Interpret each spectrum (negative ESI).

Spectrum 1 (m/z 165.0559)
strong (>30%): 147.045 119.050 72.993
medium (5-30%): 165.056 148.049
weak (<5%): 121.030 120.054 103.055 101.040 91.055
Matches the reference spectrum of 3-phenyllactic acid. Formula C9H10O3, ion [M-H]-, structure O=C(O)C(O)Cc1ccccc1. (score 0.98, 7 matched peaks). Collision energy 27.5.
Fragment ions: 72.993 = C2HO3- (loss of C7H8); 91.055 = C7H7- (loss of C2H2O3); 103.055 = C8H7- (loss of CH2O3); 119.050 = C8H7O- (loss of CH2O2); 147.045 = C9H7O2- (loss of H2O); 165.056 = C9H9O3- precursor

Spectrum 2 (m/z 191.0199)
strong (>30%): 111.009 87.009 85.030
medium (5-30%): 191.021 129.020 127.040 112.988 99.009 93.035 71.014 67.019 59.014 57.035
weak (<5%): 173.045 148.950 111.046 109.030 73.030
Likely formula C6H8O7 ([M-H]-, ion C6H7O7-). Estimated probability 0.98. Collision energy 27.5.
Fragment ions: 57.035 = C3H5O- (loss of C3H2O6); 59.014 = C2H3O2- (loss of C4H4O5); 67.019 = C4H3O- (loss of C2H4O6); 71.014 = C3H3O2- (loss of C3H4O5); 73.030 = C3H5O2- (loss of C3H2O5); 85.030 = C4H5O2- (loss of C2H2O5); 87.009 = C3H3O3- (loss of C3H4O4); 99.009 = C4H3O3- (loss of C2H4O4); 111.009 = C5H3O3- (loss of CH4O4); 112.988 = C4HO4- (loss of C2H6O3); 129.020 = C5H5O4- (loss of CH2O3); 191.021 = C6H7O7- precursor
Ranked candidates for C6H8O7 [M-H]-: Citric acid, O=C(O)CC(O)(CC(=O)O)C(=O)O, p=0.21; galactaro-1,5-lactone, O=C1OC(C(=O)O)C(O)C(O)C1O, p=0.21; Glucaro-1,4-lactone, O=C1OC(C(O)C(=O)O)C(O)C1O, p=0.18; 2,3,4,5-tetrahydroxy-6-oxohex-2-enoic acid, O=CC(O)C(O)C(O)=C(O)C(=O)O, p=0.07; none of these, p=0.33

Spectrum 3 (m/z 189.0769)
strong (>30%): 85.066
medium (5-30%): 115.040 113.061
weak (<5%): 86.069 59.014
The ion is C8H13O5-. Estimated probability 1.00. Collision energy 27.5.
Fragment ions: 85.066 = C5H9O- (loss of C3H4O4); 113.061 = C6H9O2- (loss of C2H4O3); 115.040 = C5H7O3- (loss of C3H6O2)

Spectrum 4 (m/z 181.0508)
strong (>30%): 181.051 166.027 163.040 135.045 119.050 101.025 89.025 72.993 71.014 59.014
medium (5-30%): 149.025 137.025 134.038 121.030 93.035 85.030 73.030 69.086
The ion is C9H9O4-. Estimated probability 1.00. Collision energy 27.5.
Fragment ions: 59.014 = C2H3O2- (loss of C7H6O2); 71.014 = C3H3O2- (loss of C6H6O2); 72.993 = C2HO3- (loss of C7H8O); 73.030 = C3H5O2- (loss of C6H4O2); 85.030 = C4H5O2- (loss of C5H4O2); 89.025 = C3H5O3- (loss of C6H4O); 93.035 = C6H5O- (loss of C3H4O3); 101.025 = C4H5O3- (loss of C5H4O); 119.050 = C8H7O- (loss of CH2O3); 121.030 = C7H5O2- (loss of C2H4O2); 134.038 = C8H6O2-•; 135.045 = C8H7O2- (loss of CH2O2); 137.025 = C7H5O3- (loss of C2H4O); 149.025 = C8H5O3- (loss of CH4O); 163.040 = C9H7O3- (loss of H2O); 166.027 = C8H6O4-•; 181.051 = C9H9O4- precursor

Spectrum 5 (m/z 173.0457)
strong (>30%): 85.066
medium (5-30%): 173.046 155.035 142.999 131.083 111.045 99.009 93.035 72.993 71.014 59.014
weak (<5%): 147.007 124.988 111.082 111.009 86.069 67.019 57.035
Likely formula C7H10O5 ([M-H]-, ion C7H9O5-). Estimated probability 0.98. Collision energy 27.5.
Fragment ions: 59.014 = C2H3O2- (loss of C5H6O3); 71.014 = C3H3O2- (loss of C4H6O3); 72.993 = C2HO3- (loss of C5H8O2); 85.066 = C5H9O- (loss of C2O4); 93.035 = C6H5O- (loss of CH4O4); 99.009 = C4H3O3- (loss of C3H6O2); 111.009 = C5H3O3- (loss of C2H6O2); 111.045 = C6H7O2- (loss of CH2O3); 142.999 = C5H3O5- (loss of C2H6); 155.035 = C7H7O4- (loss of H2O); 173.046 = C7H9O5- precursor

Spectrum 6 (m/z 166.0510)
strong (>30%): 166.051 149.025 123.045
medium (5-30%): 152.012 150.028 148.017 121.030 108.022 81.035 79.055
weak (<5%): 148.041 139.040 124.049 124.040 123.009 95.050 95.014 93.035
The ion is C8H8NO3-. Estimated probability 0.92. Collision energy 27.5.
Fragment ions: 79.055 = C6H7- (loss of C2HNO3); 81.035 = C5H5O- (loss of C3H3NO2); 108.022 = C6H4O2-•; 121.030 = C7H5O2- (loss of CH3NO); 123.045 = C7H7O2- (loss of HNCO); 148.041 = C8H6NO2- (loss of H2O); 149.025 = C8H5O3- (loss of NH3); 166.051 = C8H8NO3- precursor

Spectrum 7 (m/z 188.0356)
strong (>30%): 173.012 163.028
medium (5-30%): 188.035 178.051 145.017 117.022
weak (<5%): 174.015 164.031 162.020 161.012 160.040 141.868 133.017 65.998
Likely formula C10H7NO3 ([M-H]-, ion C10H6NO3-). Estimated probability 0.79. Collision energy 27.5.
Fragment ions: 163.028 = C8H5NO3-•; 188.035 = C10H6NO3- precursor

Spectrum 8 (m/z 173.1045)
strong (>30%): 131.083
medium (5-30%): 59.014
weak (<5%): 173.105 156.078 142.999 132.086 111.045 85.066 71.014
C6H14N4O2, seen as [M-H]-; assigned to Arginine, NC(N)=NCCCC(N)C(=O)O. Estimated probability 0.91. Collision energy 27.5.
Fragment ions: 59.014 = C2H3O2- acetate or sugar cross-ring ion; 131.083 = C5H11N2O2- (loss of CH2N2); 173.105 = C6H13N4O2- precursor
Ranked candidates for C6H14N4O2 [M-H]-: Arginine, NC(N)=NCCCC(N)C(=O)O, p=0.91; none of these, p=0.09

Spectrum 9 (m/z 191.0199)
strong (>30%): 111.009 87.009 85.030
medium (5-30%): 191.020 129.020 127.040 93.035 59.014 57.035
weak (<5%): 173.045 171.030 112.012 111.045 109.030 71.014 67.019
[M-H]-, C6H8O7, O=C(O)CC(O)(CC(=O)O)C(=O)O, Citric acid [level 2]. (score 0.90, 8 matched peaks). Collision energy 27.5.
Fragment ions: 57.035 = C3H5O- (loss of C3H2O6); 59.014 = C2H3O2- acetate or sugar cross-ring ion; 67.019 = C4H3O- (loss of C2H4O6); 85.030 = C4H5O2- (loss of C2H2O5); 87.009 = C3H3O3- (loss of C3H4O4); 111.009 = C5H3O3- (loss of CH4O4); 129.020 = C5H5O4- (loss of CH2O3); 191.020 = C6H7O7- precursor

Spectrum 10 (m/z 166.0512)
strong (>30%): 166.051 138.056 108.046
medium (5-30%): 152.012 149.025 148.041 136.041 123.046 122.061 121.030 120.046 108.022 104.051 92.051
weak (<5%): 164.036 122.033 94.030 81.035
The ion is C8H8NO3-. Estimated probability 1.00. Collision energy 27.5.
Fragment ions: 81.035 = C5H5O- (loss of C3H3NO2); 92.051 = C6H6N- (loss of C2H2O3); 104.051 = C7H6N- (loss of CH2O3); 108.046 = C6H6NO- (loss of C2H2O2); 120.046 = C7H6NO- (loss of CH2O2); 121.030 = C7H5O2- (loss of CH3NO); 122.061 = C7H8NO- (loss of CO2); 123.046 = C7H7O2- (loss of HNCO); 136.041 = C7H6NO2- (loss of CH2O); 138.056 = C7H8NO2- (loss of CO); 148.041 = C8H6NO2- (loss of H2O); 149.025 = C8H5O3- (loss of NH3); 166.051 = C8H8NO3- precursor

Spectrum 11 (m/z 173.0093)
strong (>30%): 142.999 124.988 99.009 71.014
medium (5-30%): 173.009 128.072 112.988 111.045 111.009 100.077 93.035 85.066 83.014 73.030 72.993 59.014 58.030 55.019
[M-H]- of C6H6O6. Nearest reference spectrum Dehydroascorbic acid, O=C1OC(C(O)CO)C(=O)C1=O; the fit is partial, so an isomer is as likely. Collision energy 27.5.
Fragment ions: 55.019 = C3H3O- (loss of C3H2O5); 59.014 = C2H3O2- (loss of C4H2O4); 71.014 = C3H3O2- (loss of C3H2O4); 72.993 = C2HO3- (loss of C4H4O3); 73.030 = C3H5O2- (loss of C3O4); 83.014 = C4H3O2- (loss of C2H2O4); 99.009 = C4H3O3- (loss of C2H2O3); 111.009 = C5H3O3- (loss of CH2O3); 112.988 = C4HO4- (loss of C2H4O2); 142.999 = C5H3O5- (loss of CH2O); 173.009 = C6H5O6- precursor

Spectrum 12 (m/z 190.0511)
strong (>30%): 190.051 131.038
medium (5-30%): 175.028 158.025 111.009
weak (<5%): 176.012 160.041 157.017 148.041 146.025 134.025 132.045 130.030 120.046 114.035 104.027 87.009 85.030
Likely formula C10H9NO3 ([M-H]-, ion C10H8NO3-). Estimated probability 0.99. Collision energy 27.5.
Fragment ions: 85.030 = C4H5O2- (loss of C6H3NO); 87.009 = C3H3O3- (loss of C7H5N); 111.009 = C5H3O3- (loss of C5H5N); 120.046 = C7H6NO- (loss of C3H2O2); 131.038 = C8H5NO-•; 148.041 = C8H6NO2- (loss of C2H2O); 160.041 = C9H6NO2- (loss of CH2O); 175.028 = C9H5NO3-•; 190.051 = C10H8NO3- precursor
Ranked candidates for C10H9NO3 [M-H]-: Methyl 5-hydroxy-1H-indole-3-carboxylate, COC(=O)c1c[nH]c2ccc(O)cc12, p=0.08; methyl 4-hydroxy-1H-indole-3-carboxylate, COC(=O)c1c[nH]c2cccc(O)c12, p=0.04; methyl 6-hydroxy-1H-indole-3-carboxylate, COC(=O)c1c[nH]c2cc(O)ccc12, p=0.03; none of these, p=0.85

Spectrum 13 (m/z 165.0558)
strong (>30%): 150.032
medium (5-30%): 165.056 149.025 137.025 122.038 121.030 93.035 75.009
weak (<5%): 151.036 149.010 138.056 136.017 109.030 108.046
The ion is C9H9O3-. Estimated probability 1.00. Collision energy 27.5.
Fragment ions: 75.009 = C2H3O3- (loss of C7H6); 93.035 = C6H5O- (loss of C3H4O2); 121.030 = C7H5O2- (loss of C2H4O); 122.038 = C7H6O2-•; 137.025 = C7H5O3- (loss of C2H4); 149.025 = C8H5O3- (loss of CH4); 150.032 = C8H6O3-•; 165.056 = C9H9O3- precursor

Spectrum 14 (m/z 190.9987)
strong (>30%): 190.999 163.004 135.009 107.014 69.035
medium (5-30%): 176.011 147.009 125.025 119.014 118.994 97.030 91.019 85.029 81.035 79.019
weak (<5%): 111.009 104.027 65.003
Likely formula C9H4O5 ([M-H]-, ion C9H3O5-). Estimated probability 0.90. Collision energy 27.5.
Ranked candidates for C9H4O5 [M-H]-: furo[3,4-g][1,3]benzodioxole-6,8-dione, O=C1OC(=O)c2c1ccc1c2OCO1, p=0.14; furo[3,4-f][1,3]benzodioxole-5,7-dione, O=C1OC(=O)c2cc3c(cc21)OCO3, p=0.07; 4-(furan-2-yl)furo[3,4-d][1,3]dioxol-2-one, O=c1oc2coc(-c3ccco3)c2o1, p=0.06; 6-hydroxychromene-2,3,4-trione, O=C1Oc2ccc(O)cc2C(=O)C1=O, p=0.05; none of these, p=0.68

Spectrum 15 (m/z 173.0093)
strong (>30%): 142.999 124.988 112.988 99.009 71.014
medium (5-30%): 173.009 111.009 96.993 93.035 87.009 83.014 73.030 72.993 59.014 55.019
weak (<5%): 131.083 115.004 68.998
Putatively Dehydroascorbic acid (C6H6O6, [M-H]-): O=C1OC(C(O)CO)C(=O)C1=O. Collision energy 27.5.
Fragment ions: 55.019 = C3H3O- (loss of C3H2O5); 59.014 = C2H3O2- acetate or sugar cross-ring ion; 68.998 = C3HO2- (loss of C3H4O4); 71.014 = C3H3O2- (loss of C3H2O4); 72.993 = C2HO3- (loss of C4H4O3); 73.030 = C3H5O2- (loss of C3O4); 83.014 = C4H3O2- (loss of C2H2O4); 87.009 = C3H3O3- (loss of C3H2O3); 96.993 = C4HO3- (loss of C2H4O3); 99.009 = C4H3O3- (loss of C2H2O3); 111.009 = C5H3O3- (loss of CH2O3); 112.988 = C4HO4- (loss of C2H4O2); 115.004 = C4H3O4- (loss of C2H2O2); 142.999 = C5H3O5- (loss of CH2O); 173.009 = C6H5O6- precursor

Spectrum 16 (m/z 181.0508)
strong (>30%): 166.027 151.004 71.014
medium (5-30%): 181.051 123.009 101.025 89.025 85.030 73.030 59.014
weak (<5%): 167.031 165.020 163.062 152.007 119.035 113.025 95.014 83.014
The ion is C9H9O4-. Estimated probability 1.00. Collision energy 27.5.
Fragment ions: 59.014 = C2H3O2- (loss of C7H6O2); 71.014 = C3H3O2- (loss of C6H6O2); 73.030 = C3H5O2- (loss of C6H4O2); 85.030 = C4H5O2- (loss of C5H4O2); 89.025 = C3H5O3- (loss of C6H4O); 101.025 = C4H5O3- (loss of C5H4O); 166.027 = C8H6O4-•; 181.051 = C9H9O4- precursor

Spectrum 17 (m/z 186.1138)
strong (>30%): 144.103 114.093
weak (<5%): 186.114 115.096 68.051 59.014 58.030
Likely formula C9H17NO3 ([M-H]-, ion C9H16NO3-). Estimated probability 0.99. Collision energy 27.5.
Fragment ions: 68.051 = C4H6N- (loss of C5H10O3); 114.093 = C6H12NO- (loss of C3H4O2); 144.103 = C7H14NO2- (loss of C2H2O); 186.114 = C9H16NO3- precursor
Ranked candidates for C9H17NO3 [M-H]-: 3-[acetyl(butyl)amino]propanoic acid, CCCCN(CCC(=O)O)C(C)=O, p=0.49; none of these, p=0.51

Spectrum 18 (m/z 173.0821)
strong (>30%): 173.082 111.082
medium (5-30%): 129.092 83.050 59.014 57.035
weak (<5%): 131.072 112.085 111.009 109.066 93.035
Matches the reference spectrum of Suberic acid. Formula C8H14O4, ion [M-H]-, structure O=C(O)CCCCCCC(=O)O. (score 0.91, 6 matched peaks). Collision energy 27.5.
Fragment ions: 57.035 = C3H5O- (loss of C5H8O3); 83.050 = C5H7O- (loss of C3H6O3); 109.066 = C7H9O- (loss of CH2O2 + H2O); 111.082 = C7H11O- (loss of CH2O3); 129.092 = C7H13O2- (loss of CO2); 173.082 = C8H13O4- precursor

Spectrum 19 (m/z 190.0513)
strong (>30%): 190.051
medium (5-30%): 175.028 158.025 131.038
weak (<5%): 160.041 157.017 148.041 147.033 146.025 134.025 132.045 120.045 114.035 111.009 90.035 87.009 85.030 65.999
Likely formula C10H9NO3 ([M-H]-, ion C10H8NO3-). Likely class: Indoles and derivatives. Estimated probability 0.99. Collision energy 27.5.
Fragment ions: 65.999 = C3NO- (loss of C7H8O2); 85.030 = C4H5O2- (loss of C6H3NO); 87.009 = C3H3O3- (loss of C7H5N); 90.035 = C6H4N- (loss of C4H4O3); 111.009 = C5H3O3- (loss of C5H5N); 120.045 = C7H6NO- (loss of C3H2O2); 131.038 = C8H5NO-•; 132.045 = C8H6NO- (loss of C2H2O2); 134.025 = C7H4NO2- (loss of C3H4O); 148.041 = C8H6NO2- (loss of C2H2O); 160.041 = C9H6NO2- (loss of CH2O); 175.028 = C9H5NO3-•; 190.051 = C10H8NO3- precursor
Ranked candidates for C10H9NO3 [M-H]-: Methyl 5-hydroxy-1H-indole-3-carboxylate, COC(=O)c1c[nH]c2ccc(O)cc12, p=0.08; methyl 4-hydroxy-1H-indole-3-carboxylate, COC(=O)c1c[nH]c2cccc(O)c12, p=0.04; methyl 6-hydroxy-1H-indole-3-carboxylate, COC(=O)c1c[nH]c2cc(O)ccc12, p=0.03; none of these, p=0.85

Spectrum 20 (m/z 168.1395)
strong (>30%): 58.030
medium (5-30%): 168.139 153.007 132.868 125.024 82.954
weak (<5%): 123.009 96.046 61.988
Likely formula C10H19NO ([M-H]-, ion C10H18NO-). Estimated probability 0.96. Collision energy 27.5.
Fragment ions: 58.030 = C2H4NO- (loss of C8H14); 168.139 = C10H18NO- precursor

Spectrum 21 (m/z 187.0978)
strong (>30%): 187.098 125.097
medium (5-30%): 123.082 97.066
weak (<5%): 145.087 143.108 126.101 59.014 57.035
Level 2: Azelaic acid | C9H16O4 | [M-H]- | O=C(O)CCCCCCCC(=O)O A positional isomer or stereoisomer could give the same spectrum. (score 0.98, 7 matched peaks). Collision energy 27.5.
Fragment ions: 57.035 = C3H5O- (loss of C6H10O3); 97.066 = C6H9O- (loss of C3H6O3); 123.082 = C8H11O- (loss of CH2O2 + H2O); 125.097 = C8H13O- (loss of CH2O3); 143.108 = C8H15O2- (loss of CO2); 187.098 = C9H15O4- precursor

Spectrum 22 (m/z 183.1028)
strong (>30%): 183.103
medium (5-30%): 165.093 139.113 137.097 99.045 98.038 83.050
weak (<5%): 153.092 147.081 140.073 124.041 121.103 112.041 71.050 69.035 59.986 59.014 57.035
The ion is C10H15O3-. Estimated probability 1.00. Collision energy 27.5.
Fragment ions: 57.035 = C3H5O- (loss of C7H10O2); 59.014 = C2H3O2- (loss of C8H12O); 69.035 = C4H5O- (loss of C6H10O2); 71.050 = C4H7O- (loss of C6H8O2); 83.050 = C5H7O- (loss of C5H8O2); 99.045 = C5H7O2- (loss of C5H8O); 121.103 = C9H13- (loss of CH2O3); 137.097 = C9H13O- (loss of CH2O2); 139.113 = C9H15O- (loss of CO2); 147.081 = C10H11O- (loss of 2 H2O); 153.092 = C9H13O2- (loss of CH2O); 165.093 = C10H13O2- (loss of H2O); 183.103 = C10H15O3- precursor

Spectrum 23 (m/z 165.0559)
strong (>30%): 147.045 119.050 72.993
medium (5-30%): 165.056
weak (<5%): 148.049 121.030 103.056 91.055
Level 2: 3-phenyllactic acid | C9H10O3 | [M-H]- | O=C(O)C(O)Cc1ccccc1 Regioisomers cannot be ruled out by MS2. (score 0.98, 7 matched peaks). Collision energy 27.5.
Fragment ions: 72.993 = C2HO3- (loss of C7H8); 91.055 = C7H7- (loss of C2H2O3); 103.056 = C8H7- (loss of CH2O3); 119.050 = C8H7O- (loss of CH2O2); 147.045 = C9H7O2- (loss of H2O); 165.056 = C9H9O3- precursor

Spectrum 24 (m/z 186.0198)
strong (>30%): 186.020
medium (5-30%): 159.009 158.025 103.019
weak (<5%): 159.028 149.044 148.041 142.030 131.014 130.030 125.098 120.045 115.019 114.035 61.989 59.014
Likely formula C10H5NO3 ([M-H]-, ion C10H4NO3-). Estimated probability 0.99. Collision energy 27.5.
Ranked candidates for C10H5NO3 [M-H]-: Pyranone A, O=c1cccc(C#Cc2ccno2)o1, p=0.25; pyrano[2,3-e][1,2]benzoxazol-2-one, O=c1ccc2ccc3oncc3c2o1, p=0.18; 7-hydroxy-2-oxochromene-8-carbonitrile, N#Cc1c(O)ccc2ccc(=O)oc12, p=0.10; none of these, p=0.47

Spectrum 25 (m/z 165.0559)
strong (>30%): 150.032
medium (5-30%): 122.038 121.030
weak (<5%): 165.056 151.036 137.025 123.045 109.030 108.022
The ion is C9H9O3-. Estimated probability 1.00. Collision energy 27.5.
Fragment ions: 109.030 = C6H5O2- (loss of C3H4O); 121.030 = C7H5O2- (loss of C2H4O); 122.038 = C7H6O2-•; 137.025 = C7H5O3- (loss of C2H4); 150.032 = C8H6O3-•; 165.056 = C9H9O3- precursor

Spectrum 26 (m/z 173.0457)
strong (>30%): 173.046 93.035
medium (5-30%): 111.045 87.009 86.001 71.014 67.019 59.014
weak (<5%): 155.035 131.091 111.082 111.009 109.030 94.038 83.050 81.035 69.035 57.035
[M-H]- of C7H10O5. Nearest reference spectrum shikimic acid, O=C(O)C1=CC(O)C(O)C(O)C1; the fit is partial, so an isomer is as likely. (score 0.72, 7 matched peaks). Collision energy 27.5.
Fragment ions: 71.014 = C3H3O2- (loss of C4H6O3); 81.035 = C5H5O- (loss of C2H4O4); 83.050 = C5H7O- (loss of C2H2O4); 93.035 = C6H5O- (loss of CH4O4); 109.030 = C6H5O2- (loss of CH2O2 + H2O); 111.045 = C6H7O2- (loss of CH2O3); 173.046 = C7H9O5- precursor

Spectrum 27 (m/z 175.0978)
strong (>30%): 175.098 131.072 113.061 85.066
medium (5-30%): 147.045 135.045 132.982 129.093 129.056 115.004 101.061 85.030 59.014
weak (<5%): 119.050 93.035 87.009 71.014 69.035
The ion is C8H15O4-. Estimated probability 1.00. Collision energy 27.5.
Fragment ions: 59.014 = C2H3O2- (loss of C6H12O2); 71.014 = C3H3O2- (loss of C5H12O2); 85.030 = C4H5O2- (loss of C4H10O2); 85.066 = C5H9O- (loss of C3H6O3); 87.009 = C3H3O3- (loss of C5H12O); 101.061 = C5H9O2- (loss of C3H6O2); 113.061 = C6H9O2- (loss of C2H6O2); 129.056 = C6H9O3- (loss of C2H6O); 129.093 = C7H13O2- (loss of CH2O2); 131.072 = C6H11O3- (loss of C2H4O); 175.098 = C8H15O4- precursor

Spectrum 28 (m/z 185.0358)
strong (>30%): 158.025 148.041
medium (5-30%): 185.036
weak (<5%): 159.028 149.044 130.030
Likely formula C10H6N2O2 ([M-H]-, ion C10H5N2O2-). Estimated probability 0.97. Collision energy 27.5.
Ranked candidates for C10H6N2O2 [M-H]-: 2-[(3,4-dihydroxyphenyl)methylidene]propanedinitrile, N#CC(C#N)=Cc1ccc(O)c(O)c1, p=0.44; 2-(4-hydroxy-2-oxo-1H-indol-3-ylidene)acetonitrile, N#CC=C1C(=O)Nc2cccc(O)c21, p=0.10; none of these, p=0.46

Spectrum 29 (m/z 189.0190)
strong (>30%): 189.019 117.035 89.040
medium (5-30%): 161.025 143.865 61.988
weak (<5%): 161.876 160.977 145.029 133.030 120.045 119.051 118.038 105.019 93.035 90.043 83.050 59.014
The ion is C10H5O4-. Estimated probability 1.00. Collision energy 27.5.
Fragment ions: 89.040 = C7H5- (loss of C3O4); 117.035 = C8H5O- (loss of C2O3); 133.030 = C8H5O2- (loss of C2O2); 161.025 = C9H5O3- (loss of CO); 189.019 = C10H5O4- precursor

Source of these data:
Organism listed for the study: Clematis chinensis
Instrument: Q Exactive
Dataset: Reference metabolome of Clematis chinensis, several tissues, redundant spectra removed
